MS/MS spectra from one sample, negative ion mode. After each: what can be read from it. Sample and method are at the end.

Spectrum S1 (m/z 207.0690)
79.9580 100
127.1119 14 C8H15O- (loss of SO3)
207.0724 11
61.9908 5
103.9579 5
80.9649 4 HO3S- (loss of C8H14O)
125.0991 3
113.0965 3
Result: Ion C8H15O4S-, likely [M-H]- of C8H16O4S; structure open. Estimated probability 0.93. Observed at 0.4 min. CE 30.

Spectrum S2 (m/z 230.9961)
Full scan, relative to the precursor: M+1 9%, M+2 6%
151.0400 100 C8H7O3- (loss of SO3)
123.0444 25 C7H7O2- (loss of CO4S)
122.0390 4
Result: Ion C8H7O6S-, likely [M-H]- of C8H8O6S; structure open. Estimated probability 1.00. Observed at 0.4 min. CE 30.

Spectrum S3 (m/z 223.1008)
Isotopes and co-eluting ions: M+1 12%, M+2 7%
96.9594 100 HO4S- (loss of C9H18)
223.1004 24 precursor
79.9567 5
95.9561 2
Result: Ion C9H19O4S-, likely [M-H]- of C9H20O4S; structure open. Estimated probability 0.99. Observed at 0.5 min. CE 30.
Possible structures for C9H20O4S [M-H]- (probability): Monononyl sulfate, CCCCCCCCCOS(=O)(=O)O (0.11); 7-methyloctyl hydrogen sulfate, CC(C)CCCCCCOS(=O)(=O)O (0.03); 3-methyloctyl hydrogen sulfate, CCCCCC(C)CCOS(=O)(=O)O (0.03); none of these (0.83)

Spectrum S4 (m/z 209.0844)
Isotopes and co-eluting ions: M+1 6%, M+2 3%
96.9604 100 HO4S- (loss of C8H16)
209.0808 3
79.9590 3
Result: Ion C8H17O4S-, likely [M-H]- of C8H18O4S; structure open. Estimated probability 0.99. Observed at 0.5 min. CE 30.

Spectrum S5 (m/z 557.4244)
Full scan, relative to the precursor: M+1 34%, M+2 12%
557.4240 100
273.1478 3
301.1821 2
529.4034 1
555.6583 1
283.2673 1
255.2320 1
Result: No annotation. Observed at 0.5 min. CE 30.

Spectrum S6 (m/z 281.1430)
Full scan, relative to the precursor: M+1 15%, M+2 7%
281.1440 100 precursor
96.9599 68 HO4S- (loss of C12H24O)
79.9575 1
Result: Ion C12H25O5S-, likely [M-H]- of C12H26O5S; structure open. Estimated probability 0.99. Observed at 0.5 min. CE 30.
Possible structures for C12H26O5S [M-H]- (probability): 12-hydroxydodecyl hydrogen sulfate, O=S(=O)(O)OCCCCCCCCCCCCO (0.12); 2-hydroxydodecyl hydrogen sulfate, CCCCCCCCCCC(O)COS(=O)(=O)O (0.06); none of these (0.82)

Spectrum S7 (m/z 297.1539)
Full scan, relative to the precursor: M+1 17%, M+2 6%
297.1533 100 precursor
183.0117 21 C8H7O3S- (loss of C8H18)
184.0188 4 C8H8O3S-•
197.0264 1
170.0023 1
Result: Ion C16H25O3S-, likely [M-H]- of C16H26O3S; structure open. Estimated probability 1.00. Observed at 0.5 min. CE 30.
Possible structures for C16H26O3S [M-H]- (probability): 4-decan-3-ylbenzenesulfonic acid, CCCCCCCC(CC)c1ccc(S(=O)(=O)O)cc1 (0.19); 4-decan-2-ylbenzenesulfonic acid, CCCCCCCCC(C)c1ccc(S(=O)(=O)O)cc1 (0.07); 4-decylbenzenesulfonic acid, CCCCCCCCCCc1ccc(S(=O)(=O)O)cc1 (0.05); 4-decan-5-ylbenzenesulfonic acid, CCCCCC(CCCC)c1ccc(S(=O)(=O)O)cc1 (0.04); C10-LAS, CCCCCCC(CCC)c1ccc(S(=O)(=O)O)cc1 (0.04); none of these (0.61)

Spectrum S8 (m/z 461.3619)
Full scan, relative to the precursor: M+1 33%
419.3533 100 C27H47O3- (loss of C2H2O)
461.3613 26 precursor
137.0613 22 C8H9O2-
151.0762 13 C9H11O2-
401.3460 8
446.3398 7
175.0751 5 C11H11O2-
193.0866 4 C11H13O3-
149.0963 4
59.0136 3
443.3573 2
433.3744 1
Result: Ion formula C29H49O4-; adduct and structure open. Estimated probability 0.97. Observed at 0.5 min. CE 30.

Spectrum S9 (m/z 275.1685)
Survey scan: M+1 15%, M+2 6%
79.9584 100
275.1713 41 precursor
80.9660 5 HO3S- (loss of C14H26)
119.9888 2
246.0345 1
Result: Ion C14H27O3S-, likely [M-H]- of C14H28O3S; structure open. Estimated probability 1.00. Observed at 0.6 min. CE 30.
Possible structures for C14H28O3S [M-H]- (probability): tetradec-1-ene-1-sulfonic acid, CCCCCCCCCCCCC=CS(=O)(=O)O (0.44); none of these (0.56)

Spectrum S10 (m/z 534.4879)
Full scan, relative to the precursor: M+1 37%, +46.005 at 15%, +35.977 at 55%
534.4913 100 precursor
280.2652 55 C18H34NO-
504.4813 22 C33H62NO2- (loss of CH2O)
254.2500 14 C16H32NO-
235.2078 13 C16H27O-
502.4629 12 C33H60NO2- (loss of CH4O)
261.2222 12 C18H29O-
296.2598 11 C18H34NO2-
237.2226 11 C16H29O-
255.2330 8 C16H31O2-
486.4675 7 C33H60NO- (loss of CH4O2)
266.2483 2 C17H32NO-
310.2751 2
264.2327 1
516.4822 1
Result: Ion formula C34H64NO3-; adduct and structure open. Estimated probability 1.00. Observed at 0.6 min. CE 30.

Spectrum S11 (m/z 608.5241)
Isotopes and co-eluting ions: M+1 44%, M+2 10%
548.5085 100 C35H66NO3- (loss of C2H4O2)
534.4922 8 C34H64NO3- (loss of C3H6O2)
280.2657 4
59.0145 4
518.4924 3
254.2494 1
516.4784 1
275.2354 1
Result: Lipid Cer 35:2;O2 (C35H67NO3, [M+CH3COO]-); chains and positions are not fixed. Estimated probability 0.91. Observed at 0.6 min. CE 30.

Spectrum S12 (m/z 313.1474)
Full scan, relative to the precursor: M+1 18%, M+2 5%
313.1478 100 precursor
183.0112 15 C8H7O3S- (loss of C8H18O)
184.0192 1
198.0332 1
170.0047 1
Result: Ion C16H25O4S-, likely [M-H]- of C16H26O4S; structure open. Class: Benzene and substituted derivatives. Estimated probability 0.98. Observed at 0.6 min. CE 30.

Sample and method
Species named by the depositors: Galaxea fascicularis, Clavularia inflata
Instrument: ABI Sciex 6600 TripleTOF
Sample: time: 72 h; material: whole coral holobiont; treatment: heat stress (33 °C); method: HILIC, negative mode; chromatography: HILIC; ACQUITY UPLC BEH Amide (100 x 2.1mm,1.7um)
Dataset: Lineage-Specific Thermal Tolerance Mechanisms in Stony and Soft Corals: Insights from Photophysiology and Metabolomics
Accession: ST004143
